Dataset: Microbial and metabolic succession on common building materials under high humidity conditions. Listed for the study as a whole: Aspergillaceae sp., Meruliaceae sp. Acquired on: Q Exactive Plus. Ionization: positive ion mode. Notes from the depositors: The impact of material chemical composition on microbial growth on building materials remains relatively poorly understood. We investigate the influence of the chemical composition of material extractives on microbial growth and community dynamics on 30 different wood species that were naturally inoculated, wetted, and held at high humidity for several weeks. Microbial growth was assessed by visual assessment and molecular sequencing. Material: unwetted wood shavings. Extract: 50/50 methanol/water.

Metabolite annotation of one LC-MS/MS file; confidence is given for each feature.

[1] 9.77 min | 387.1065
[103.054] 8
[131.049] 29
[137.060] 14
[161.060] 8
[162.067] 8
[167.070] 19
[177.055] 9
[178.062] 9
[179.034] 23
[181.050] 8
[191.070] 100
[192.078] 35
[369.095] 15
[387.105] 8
Tentative: Moluccanin (C20H18O8, [M+H]+), COc1cc(C2Oc3cc4oc(=O)ccc4cc3OC2CO)cc(OC)c1O, or a close isomer. Compound class: Coumarinolignans.
Peak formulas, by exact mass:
387.105 precursor
369.095 C20H17O7+ (H2O lost)
192.078 C11H12O3+•
191.070 C11H11O3+
179.034 C9H7O4+
177.055 C10H9O3+
161.060 C10H9O2+
131.049 C9H7O+

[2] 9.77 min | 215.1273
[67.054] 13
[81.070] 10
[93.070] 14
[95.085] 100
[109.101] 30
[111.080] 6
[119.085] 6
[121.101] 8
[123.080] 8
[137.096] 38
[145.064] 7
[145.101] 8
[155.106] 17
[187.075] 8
Likely formula C11H18O4 ([M+H]+, ion C11H19O4+).
Peak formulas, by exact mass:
155.106 C9H15O2+ (C2H4O2 lost)
145.064 C10H9O+ (CH10O3 lost)
137.096 C9H13O+ (C2H6O3 lost)
123.080 C8H11O+ (C3H8O3 lost)
121.101 C9H13+ (C2H6O4 lost)
119.085 C9H11+ (C2H8O4 lost)
111.080 C7H11O+
109.101 C8H13+
95.085 C7H11+
93.070 C7H9+
81.070 C6H9+
67.054 C5H7+

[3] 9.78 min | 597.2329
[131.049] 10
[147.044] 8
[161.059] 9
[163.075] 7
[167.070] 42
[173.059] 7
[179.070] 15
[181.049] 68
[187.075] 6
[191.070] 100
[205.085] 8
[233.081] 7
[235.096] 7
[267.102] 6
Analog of HDPP-syringaresinol (COc1cc(C(=O)C(CO)Oc2c(OC)cc(C3OCC4C(c5cc(OC)c(O)c(OC)c5)OCC34)cc2OC)cc(OC)c1O); mass difference -46.0055, -CH2O2. (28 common, 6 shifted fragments) Likely C32H36O11, observed as [M+H]+. The formula is firmer than the structure.
Peak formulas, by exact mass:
267.102 C17H15O3+
235.096 C13H15O4+
233.081 C13H13O4+
205.085 C12H13O3+
191.070 C11H11O3+
187.075 C12H11O2+
181.049 C9H9O4+
179.070 C10H11O3+
173.059 C11H9O2+
167.070 C9H11O3+
163.075 C10H11O2+
161.059 C10H9O2+
131.049 C9H7O+

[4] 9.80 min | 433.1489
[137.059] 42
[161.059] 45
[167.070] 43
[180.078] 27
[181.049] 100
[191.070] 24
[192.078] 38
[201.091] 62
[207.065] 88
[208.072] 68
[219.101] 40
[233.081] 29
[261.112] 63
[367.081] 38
Likely formula C22H24O9 ([M+H]+, ion C22H25O9+).
Structure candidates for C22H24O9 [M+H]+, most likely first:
COc1cc(C(=O)C(CO)Oc2c(OC)cc(C=CC=O)cc2OC)cc(OC)c1O (in silico), p=0.16
COc1cc(C(C)=O)ccc1OC(CO)C(=O)c1cc(OC)c(OC(C)=O)c(OC)c1, p=0.06
not listed, p=0.78
Peak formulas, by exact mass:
367.081 C20H15O7+ (C2H10O2 lost)
261.112 C15H17O4+
233.081 C13H13O4+
219.101 C13H15O3+
208.072 C11H12O4+•
207.065 C11H11O4+
201.091 C13H13O2+
192.078 C11H12O3+•
191.070 C11H11O3+
181.049 C9H9O4+
180.078 C10H12O3+•
167.070 C9H11O3+
161.059 C10H9O2+
137.059 C8H9O2+

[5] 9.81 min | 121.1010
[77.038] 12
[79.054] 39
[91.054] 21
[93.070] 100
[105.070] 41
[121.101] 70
The ion is C9H13+.
Peak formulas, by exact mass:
121.101 precursor
105.070 C8H9+ (CH4 lost)
93.070 C7H9+ (C2H4 lost)
91.054 C7H7+ (C2H6 lost)
79.054 C6H7+ (C3H6 lost)
77.038 C6H5+ (C3H8 lost)

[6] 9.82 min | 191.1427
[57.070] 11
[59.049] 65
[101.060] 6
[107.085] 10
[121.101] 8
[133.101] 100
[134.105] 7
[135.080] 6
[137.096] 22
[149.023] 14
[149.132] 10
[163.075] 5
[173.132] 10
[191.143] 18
The ion is C13H19O+.
Peak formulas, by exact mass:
191.143 precursor
173.132 C13H17+ (H2O lost)
149.132 C11H17+ (C2H2O lost)
137.096 C9H13O+ (C4H6 lost)
135.080 C9H11O+ (C4H8 lost)
133.101 C10H13+ (C3H6O lost)
121.101 C9H13+ (C4H6O lost)
107.085 C8H11+ (C5H8O lost)
59.049 C3H7O+
57.070 C4H9+

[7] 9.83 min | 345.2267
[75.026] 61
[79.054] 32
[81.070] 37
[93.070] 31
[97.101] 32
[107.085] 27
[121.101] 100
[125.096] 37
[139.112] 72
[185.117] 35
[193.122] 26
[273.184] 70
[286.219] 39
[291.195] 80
Likely formula C18H32O6 ([M+H]+, ion C18H33O6+).
Structure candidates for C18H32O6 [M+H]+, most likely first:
delta14-9-PhytoF, CCC(O)C=CC(O)C1CC(O)C(CCCCCCCC(=O)O)O1, p=0.13
FA 18:2+4O, CCC(O)C1CC(O)C(C=CC(O)CCCCCCCC(=O)O)O1, p=0.08
delta10-13-PhytoF, CCC1OC(C(O)C=CC(O)CCCCCCCC(=O)O)CC1O, p=0.06
delta14-10-PhytoF, CCC(O)C=CC1OC(C(O)CCCCCCCC(=O)O)CC1O, p=0.04
not listed, p=0.69
Peak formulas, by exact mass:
291.195 C18H27O3+ (3 H2O lost)
273.184 C18H25O2+ (H8O4 lost)
185.117 C10H17O3+
139.112 C9H15O+
125.096 C8H13O+
121.101 C9H13+
107.085 C8H11+
97.101 C7H13+
93.070 C7H9+
81.070 C6H9+
79.054 C6H7+

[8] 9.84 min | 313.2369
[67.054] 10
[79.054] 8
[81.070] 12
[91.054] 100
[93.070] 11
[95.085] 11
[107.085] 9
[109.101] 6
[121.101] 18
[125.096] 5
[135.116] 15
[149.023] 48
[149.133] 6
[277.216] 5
The ion is C18H33O4+.
Peak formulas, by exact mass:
277.216 C18H29O2+ (2 H2O lost)
149.133 C11H17+
135.116 C10H15+
125.096 C8H13O+
121.101 C9H13+
109.101 C8H13+
107.085 C8H11+
95.085 C7H11+
93.070 C7H9+
91.054 C7H7+
81.070 C6H9+
79.054 C6H7+
67.054 C5H7+

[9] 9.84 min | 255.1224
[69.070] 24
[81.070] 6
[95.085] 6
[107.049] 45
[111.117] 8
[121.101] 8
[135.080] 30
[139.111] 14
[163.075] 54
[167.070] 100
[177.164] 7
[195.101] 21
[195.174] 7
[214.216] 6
Likely formula C13H18O5 ([M+H]+, ion C13H19O5+).
Structure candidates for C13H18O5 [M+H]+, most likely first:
COc1cc(CCCOC(C)=O)cc(OC)c1O (in silico), p=0.19
not listed, p=0.81
Peak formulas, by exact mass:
195.101 C11H15O3+ (C2H4O2 lost)
167.070 C9H11O3+ (C4H8O2 lost)
163.075 C10H11O2+ (C3H8O3 lost)
139.111 C9H15O+
135.080 C9H11O+
121.101 C9H13+
111.117 C8H15+
107.049 C7H7O+
95.085 C7H11+
81.070 C6H9+
69.070 C5H9+

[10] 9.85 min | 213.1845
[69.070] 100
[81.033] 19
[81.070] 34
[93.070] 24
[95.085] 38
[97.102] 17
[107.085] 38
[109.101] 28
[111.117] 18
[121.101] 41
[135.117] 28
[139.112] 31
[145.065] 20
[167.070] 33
The ion is C13H25O2+. Another ion of the same compound would help confirm this.
Peak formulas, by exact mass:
139.112 C9H15O+ (C4H10O lost)
135.117 C10H15+ (C3H10O2 lost)
111.117 C8H15+
109.101 C8H13+
107.085 C8H11+
97.102 C7H13+
95.085 C7H11+
93.070 C7H9+
81.070 C6H9+
81.033 C5H5O+
69.070 C5H9+

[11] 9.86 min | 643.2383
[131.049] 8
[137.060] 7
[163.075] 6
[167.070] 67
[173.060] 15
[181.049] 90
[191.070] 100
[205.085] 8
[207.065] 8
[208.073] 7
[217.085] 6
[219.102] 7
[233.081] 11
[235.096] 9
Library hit: HDPP-syringaresinol; C33H38O13; [M+H]+; O(C)c1cc(C(=O)C(CO)Oc2c(OC)cc(C3OCC4C(c5cc(OC)c(O)c(OC)c5)OCC34)cc2OC)cc(OC)c1O.
Peak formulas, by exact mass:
235.096 C13H15O4+
233.081 C13H13O4+
219.102 C13H15O3+
217.085 C13H13O3+
207.065 C11H11O4+
205.085 C12H13O3+
191.070 C11H11O3+
181.049 C9H9O4+ from *C(=O)c1cc(OC)c(O)c(OC)c1
173.060 C11H9O2+
167.070 C9H11O3+
163.075 C10H11O2+
137.060 C8H9O2+
131.049 C9H7O+

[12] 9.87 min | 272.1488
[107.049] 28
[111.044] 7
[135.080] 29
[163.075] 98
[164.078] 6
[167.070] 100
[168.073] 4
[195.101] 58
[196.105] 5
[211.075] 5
Likely formula C13H18O5 ([M+NH4]+, ion C13H22NO5+).
Structure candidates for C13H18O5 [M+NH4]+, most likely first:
COc1cc(CCCOC(C)=O)cc(OC)c1O (in silico), p=0.19
[4-(3-hydroxypropyl)-2,6-dimethoxyphenyl] acetate, COc1cc(CCCO)cc(OC)c1OC(C)=O, p=0.03
not listed, p=0.78
Peak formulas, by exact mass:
195.101 C11H15O3+ (C2H7NO2 lost)
167.070 C9H11O3+
163.075 C10H11O2+
135.080 C9H11O+
111.044 C6H7O2+
107.049 C7H7O+

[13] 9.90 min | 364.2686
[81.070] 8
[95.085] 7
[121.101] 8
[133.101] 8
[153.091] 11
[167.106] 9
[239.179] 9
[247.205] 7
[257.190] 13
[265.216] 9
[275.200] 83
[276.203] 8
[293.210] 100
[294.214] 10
Likely formula C18H34O6 ([M+NH4]+, ion C18H38NO6+). Class: Fatty Acyls.
Structure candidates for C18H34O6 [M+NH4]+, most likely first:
Phloionic acid, O=C(O)CCCCCCCC(O)C(O)CCCCCCCC(=O)O, p=0.30
not listed, p=0.70
Peak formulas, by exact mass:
293.210 C18H29O3+ (H9NO3 lost)
275.200 C18H27O2+ (H11NO4 lost)
265.216 C17H29O2+ (CH9NO4 lost)
247.205 C17H27O+
167.106 C10H15O2+
153.091 C9H13O2+
133.101 C10H13+
121.101 C9H13+
95.085 C7H11+
81.070 C6H9+

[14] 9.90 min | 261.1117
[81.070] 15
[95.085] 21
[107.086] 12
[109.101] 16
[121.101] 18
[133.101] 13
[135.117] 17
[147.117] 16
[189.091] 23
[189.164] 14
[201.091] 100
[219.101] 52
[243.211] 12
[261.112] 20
The ion is C15H17O4+.
Peak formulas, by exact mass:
261.112 precursor
219.101 C13H15O3+ (C2H2O lost)
201.091 C13H13O2+ (C2H4O2 lost)
189.091 C12H13O2+ (C3H4O2 lost)
147.117 C11H15+
133.101 C10H13+
121.101 C9H13+
109.101 C8H13+
107.086 C8H11+
95.085 C7H11+
81.070 C6H9+

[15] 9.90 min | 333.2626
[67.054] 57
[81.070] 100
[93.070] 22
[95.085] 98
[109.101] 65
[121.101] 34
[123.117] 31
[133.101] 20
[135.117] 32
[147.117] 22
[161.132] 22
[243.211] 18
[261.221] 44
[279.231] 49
Likely formula C18H36O5 ([M+H]+, ion C18H37O5+). Class: Fatty Acyls.
Peak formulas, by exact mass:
279.231 C18H31O2+ (3 H2O lost)
261.221 C18H29O+ (H8O4 lost)
243.211 C18H27+ (H10O5 lost)
161.132 C12H17+
147.117 C11H15+
135.117 C10H15+
133.101 C10H13+
123.117 C9H15+
121.101 C9H13+
109.101 C8H13+
95.085 C7H11+
93.070 C7H9+
81.070 C6H9+
67.054 C5H7+

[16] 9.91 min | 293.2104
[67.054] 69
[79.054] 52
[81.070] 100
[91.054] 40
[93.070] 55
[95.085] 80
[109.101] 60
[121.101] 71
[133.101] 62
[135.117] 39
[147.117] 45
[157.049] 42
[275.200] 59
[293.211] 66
The ion is C18H29O3+. Class: Fatty Acyls. Possibly an in-source product of 13.
Peak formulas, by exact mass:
293.211 precursor
275.200 C18H27O2+ (H2O lost)
147.117 C11H15+
135.117 C10H15+
133.101 C10H13+
121.101 C9H13+
109.101 C8H13+
95.085 C7H11+
93.070 C7H9+
91.054 C7H7+
81.070 C6H9+
79.054 C6H7+
67.054 C5H7+

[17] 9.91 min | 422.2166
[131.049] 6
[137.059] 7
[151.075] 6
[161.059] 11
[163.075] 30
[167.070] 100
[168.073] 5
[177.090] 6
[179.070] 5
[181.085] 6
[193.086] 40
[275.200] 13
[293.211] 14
Likely formula C22H28O7 ([M+NH4]+, ion C22H32NO7+).
Structure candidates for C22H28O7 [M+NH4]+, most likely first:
COCC=Cc1ccc(OC(CO)Cc2cc(OC)c(O)c(OC)c2)c(OC)c1 (in silico), p=0.13
COCC=Cc1ccc(OC(CO)C(OC)c2ccc(O)c(OC)c2)c(OC)c1, p=0.06
COCC=Cc1ccc(OC(COC)C(O)c2ccc(O)c(OC)c2)c(OC)c1, p=0.05
not listed, p=0.76
Peak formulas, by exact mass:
293.211 C18H29O3+
275.200 C18H27O2+
193.086 C11H13O3+
181.085 C10H13O3+
179.070 C10H11O3+
177.090 C11H13O2+
167.070 C9H11O3+
163.075 C10H11O2+
161.059 C10H9O2+
151.075 C9H11O2+
137.059 C8H9O2+
131.049 C9H7O+

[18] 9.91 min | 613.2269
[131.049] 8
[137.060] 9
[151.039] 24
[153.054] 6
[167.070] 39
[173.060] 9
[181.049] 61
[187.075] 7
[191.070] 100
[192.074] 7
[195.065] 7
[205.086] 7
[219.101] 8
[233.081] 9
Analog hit: HDPP-syringaresinol | COc1cc(C(=O)C(CO)Oc2c(OC)cc(C3OCC4C(c5cc(OC)c(O)c(OC)c5)OCC34)cc2OC)cc(OC)c1O | [M+H]+ | delta -30.0106 | -CH2O. 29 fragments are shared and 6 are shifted. That gives C32H36O12 ([M+H]+). The formula is firmer than the structure.
Peak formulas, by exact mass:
233.081 C13H13O4+
219.101 C13H15O3+
205.086 C12H13O3+
195.065 C10H11O4+
191.070 C11H11O3+
187.075 C12H11O2+
181.049 C9H9O4+
173.060 C11H9O2+
167.070 C9H11O3+
153.054 C8H9O3+
151.039 C8H7O3+
137.060 C8H9O2+
131.049 C9H7O+

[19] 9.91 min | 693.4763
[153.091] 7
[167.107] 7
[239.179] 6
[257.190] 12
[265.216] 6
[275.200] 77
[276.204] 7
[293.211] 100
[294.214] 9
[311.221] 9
The ion is C36H69O12+. Class: Fatty Acyls.
Structure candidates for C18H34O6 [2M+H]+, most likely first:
Phloionic acid, O=C(O)CCCCCCCC(O)C(O)CCCCCCCC(=O)O, p=0.20
not listed, p=0.80
Peak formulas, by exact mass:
311.221 C18H31O4+
293.211 C18H29O3+
275.200 C18H27O2+
265.216 C17H29O2+
257.190 C18H25O+
239.179 C18H23+
167.107 C10H15O2+
153.091 C9H13O2+

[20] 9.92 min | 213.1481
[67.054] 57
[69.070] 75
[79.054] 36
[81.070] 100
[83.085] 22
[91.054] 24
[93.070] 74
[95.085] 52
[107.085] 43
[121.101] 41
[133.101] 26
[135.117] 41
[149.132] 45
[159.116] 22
The ion is C12H21O3+.
Peak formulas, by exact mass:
159.116 C12H15+ (3 H2O lost)
149.132 C11H17+ (CH2O2 + H2O lost)
135.117 C10H15+ (C2H6O3 lost)
133.101 C10H13+ (C2H8O3 lost)
121.101 C9H13+ (C3H8O3 lost)
107.085 C8H11+
95.085 C7H11+
93.070 C7H9+
91.054 C7H7+
83.085 C6H11+
81.070 C6H9+
79.054 C6H7+
69.070 C5H9+
67.054 C5H7+

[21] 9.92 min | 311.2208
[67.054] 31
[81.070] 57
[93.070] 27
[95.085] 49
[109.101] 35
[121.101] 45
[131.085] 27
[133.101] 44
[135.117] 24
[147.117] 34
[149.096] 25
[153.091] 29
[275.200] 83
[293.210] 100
The ion is C18H31O4+. Class: Fatty Acyls.
Peak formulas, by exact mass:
293.210 C18H29O3+ (H2O lost)
275.200 C18H27O2+ (2 H2O lost)
153.091 C9H13O2+
149.096 C10H13O+
147.117 C11H15+
135.117 C10H15+
133.101 C10H13+
131.085 C10H11+
121.101 C9H13+
109.101 C8H13+
95.085 C7H11+
93.070 C7H9+
81.070 C6H9+
67.054 C5H7+

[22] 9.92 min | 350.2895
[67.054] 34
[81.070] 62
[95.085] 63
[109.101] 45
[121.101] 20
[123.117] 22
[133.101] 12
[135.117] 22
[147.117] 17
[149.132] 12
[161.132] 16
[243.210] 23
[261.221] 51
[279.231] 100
Likely formula C18H36O5 ([M+NH4]+, ion C18H40NO5+).
Structure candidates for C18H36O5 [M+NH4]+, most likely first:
Isophloionolic acid, O=C(O)CCCCCCCC(O)C(O)CCCCCCCCO, p=0.19
not listed, p=0.81
Peak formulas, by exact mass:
279.231 C18H31O2+ (H9NO3 lost)
261.221 C18H29O+ (H11NO4 lost)
161.132 C12H17+
149.132 C11H17+
147.117 C11H15+
135.117 C10H15+
133.101 C10H13+
123.117 C9H15+
121.101 C9H13+
109.101 C8H13+
95.085 C7H11+
81.070 C6H9+
67.054 C5H7+

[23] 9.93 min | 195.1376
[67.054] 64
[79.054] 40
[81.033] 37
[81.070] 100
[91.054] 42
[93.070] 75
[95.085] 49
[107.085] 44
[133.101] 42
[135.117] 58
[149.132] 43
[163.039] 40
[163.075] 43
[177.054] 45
The ion is C12H19O2+.
Peak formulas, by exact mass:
149.132 C11H17+ (CH2O2 lost)
135.117 C10H15+ (C2H4O2 lost)
133.101 C10H13+ (C2H6O2 lost)
107.085 C8H11+ (C4H8O2 lost)
95.085 C7H11+
93.070 C7H9+
91.054 C7H7+
81.070 C6H9+
81.033 C5H5O+
79.054 C6H7+
67.054 C5H7+

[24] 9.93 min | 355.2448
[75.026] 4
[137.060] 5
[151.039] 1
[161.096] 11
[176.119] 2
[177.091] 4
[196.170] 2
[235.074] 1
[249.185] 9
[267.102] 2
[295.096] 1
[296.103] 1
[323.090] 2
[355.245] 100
Likely formula C18H36O5 ([M+Na]+, ion C18H36NaO5+). Class: Fatty Acyls. Another ion of the same compound would help confirm this.
Peak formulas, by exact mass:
355.245 precursor
249.185 C16H25O2+
176.119 C12H16O+•
161.096 C11H13O+
137.060 C8H9O2+

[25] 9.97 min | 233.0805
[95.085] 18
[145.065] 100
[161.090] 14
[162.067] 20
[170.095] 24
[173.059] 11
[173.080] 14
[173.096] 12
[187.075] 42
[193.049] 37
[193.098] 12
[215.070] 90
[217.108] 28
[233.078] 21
Likely formula C13H12O4 ([M+H]+, ion C13H13O4+).
Peak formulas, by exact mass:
233.078 precursor
215.070 C13H11O3+ (H2O lost)
193.049 C10H9O4+ (C3H4 lost)
187.075 C12H11O2+ (CH2O2 lost)
173.059 C11H9O2+ (C2H4O2 lost)
162.067 C10H10O2+•
145.065 C10H9O+ (C3H4O3 lost)

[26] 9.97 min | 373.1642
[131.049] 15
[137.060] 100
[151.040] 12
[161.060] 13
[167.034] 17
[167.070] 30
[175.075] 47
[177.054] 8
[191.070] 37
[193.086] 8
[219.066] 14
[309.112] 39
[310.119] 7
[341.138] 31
The ion is C21H25O6+.
Peak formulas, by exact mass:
341.138 C20H21O5+ (CH4O lost)
309.112 C19H17O4+ (C2H8O2 lost)
219.066 C12H11O4+
193.086 C11H13O3+
191.070 C11H11O3+
177.054 C10H9O3+
175.075 C11H11O2+
167.070 C9H11O3+
167.034 C8H7O4+
161.060 C10H9O2+
151.040 C8H7O3+
137.060 C8H9O2+
131.049 C9H7O+

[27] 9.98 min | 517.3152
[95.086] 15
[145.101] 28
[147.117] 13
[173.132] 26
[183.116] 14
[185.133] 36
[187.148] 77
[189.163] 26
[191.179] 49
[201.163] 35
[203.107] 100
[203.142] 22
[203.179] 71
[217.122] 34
Likely formula C30H44O7 ([M+H]+, ion C30H45O7+).
Peak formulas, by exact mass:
217.122 C14H17O2+
203.179 C15H23+
203.107 C13H15O2+
201.163 C15H21+
191.179 C14H23+
189.163 C14H21+
187.148 C14H19+
185.133 C14H17+
183.116 C14H15+
173.132 C13H17+
147.117 C11H15+
145.101 C11H13+
95.086 C7H11+

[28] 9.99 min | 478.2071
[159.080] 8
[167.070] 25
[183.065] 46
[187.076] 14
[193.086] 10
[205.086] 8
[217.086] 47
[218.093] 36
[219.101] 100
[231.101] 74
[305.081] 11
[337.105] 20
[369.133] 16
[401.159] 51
Likely formula C24H28O9 ([M+NH4]+, ion C24H32NO9+).
Peak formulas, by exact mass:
401.159 C22H25O7+ (C2H7NO2 lost)
369.133 C21H21O6+
231.101 C14H15O3+
219.101 C13H15O3+
218.093 C13H14O3+•
217.086 C13H13O3+
205.086 C12H13O3+
193.086 C11H13O3+
187.076 C12H11O2+
183.065 C9H11O4+
167.070 C9H11O3+
159.080 C11H11O+

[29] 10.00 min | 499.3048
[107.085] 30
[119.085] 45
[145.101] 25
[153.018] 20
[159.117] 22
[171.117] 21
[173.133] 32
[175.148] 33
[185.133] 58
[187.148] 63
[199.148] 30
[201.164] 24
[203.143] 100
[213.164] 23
The ion is C30H43O6+.
Peak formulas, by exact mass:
213.164 C16H21+
203.143 C14H19O+
201.164 C15H21+
199.148 C15H19+
187.148 C14H19+
185.133 C14H17+
175.148 C13H19+
173.133 C13H17+
171.117 C13H15+
159.117 C12H15+
153.018 C7H5O4+
145.101 C11H13+
119.085 C9H11+
107.085 C8H11+

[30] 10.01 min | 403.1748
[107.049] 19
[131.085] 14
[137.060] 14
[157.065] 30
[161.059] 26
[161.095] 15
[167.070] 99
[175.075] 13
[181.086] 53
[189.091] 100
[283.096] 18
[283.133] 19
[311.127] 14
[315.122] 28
Likely formula C22H26O7 ([M+H]+, ion C22H27O7+).
Peak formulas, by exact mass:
315.122 C18H19O5+ (C4H8O2 lost)
311.127 C19H19O4+ (C3H8O3 lost)
283.133 C18H19O3+
283.096 C17H15O4+
189.091 C12H13O2+
181.086 C10H13O3+
175.075 C11H11O2+
167.070 C9H11O3+
161.095 C11H13O+
161.059 C10H9O2+
157.065 C11H9O+
137.060 C8H9O2+
131.085 C10H11+
107.049 C7H7O+

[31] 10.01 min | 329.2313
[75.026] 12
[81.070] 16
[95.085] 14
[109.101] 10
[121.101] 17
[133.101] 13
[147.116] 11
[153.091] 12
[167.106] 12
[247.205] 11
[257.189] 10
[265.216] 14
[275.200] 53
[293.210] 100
The ion is C18H33O5+.
Peak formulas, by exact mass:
293.210 C18H29O3+ (2 H2O lost)
275.200 C18H27O2+ (3 H2O lost)
265.216 C17H29O2+ (CH2O2 + H2O lost)
257.189 C18H25O+ (H8O4 lost)
247.205 C17H27O+ (CH6O4 lost)
167.106 C10H15O2+
153.091 C9H13O2+
147.116 C11H15+
133.101 C10H13+
121.101 C9H13+
109.101 C8H13+
95.085 C7H11+
81.070 C6H9+

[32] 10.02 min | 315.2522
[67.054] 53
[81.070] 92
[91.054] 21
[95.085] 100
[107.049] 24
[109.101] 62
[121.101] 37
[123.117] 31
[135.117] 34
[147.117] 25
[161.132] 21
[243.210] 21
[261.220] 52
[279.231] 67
Likely formula C18H34O4 ([M+H]+, ion C18H35O4+).
Structure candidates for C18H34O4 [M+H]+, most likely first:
18-hydroxy-(9,10)-epoxy-octadecanoate, O=C(O)CCCCCCCC1OC1CCCCCCCCO, p=0.10
not listed, p=0.90
Peak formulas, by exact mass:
279.231 C18H31O2+ (2 H2O lost)
261.220 C18H29O+ (3 H2O lost)
243.210 C18H27+ (H8O4 lost)
161.132 C12H17+
147.117 C11H15+
135.117 C10H15+
123.117 C9H15+
121.101 C9H13+
109.101 C8H13+
107.049 C7H7O+
95.085 C7H11+
91.054 C7H7+
81.070 C6H9+
67.054 C5H7+

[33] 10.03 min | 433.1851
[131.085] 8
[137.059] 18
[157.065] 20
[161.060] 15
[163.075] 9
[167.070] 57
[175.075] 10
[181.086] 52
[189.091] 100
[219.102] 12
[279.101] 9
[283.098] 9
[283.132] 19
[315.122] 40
The ion is C23H29O8+.
Peak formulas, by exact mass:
315.122 C18H19O5+
283.132 C18H19O3+
283.098 C17H15O4+
219.102 C13H15O3+
189.091 C12H13O2+
181.086 C10H13O3+
175.075 C11H11O2+
167.070 C9H11O3+
163.075 C10H11O2+
161.060 C10H9O2+
157.065 C11H9O+
137.059 C8H9O2+
131.085 C10H11+
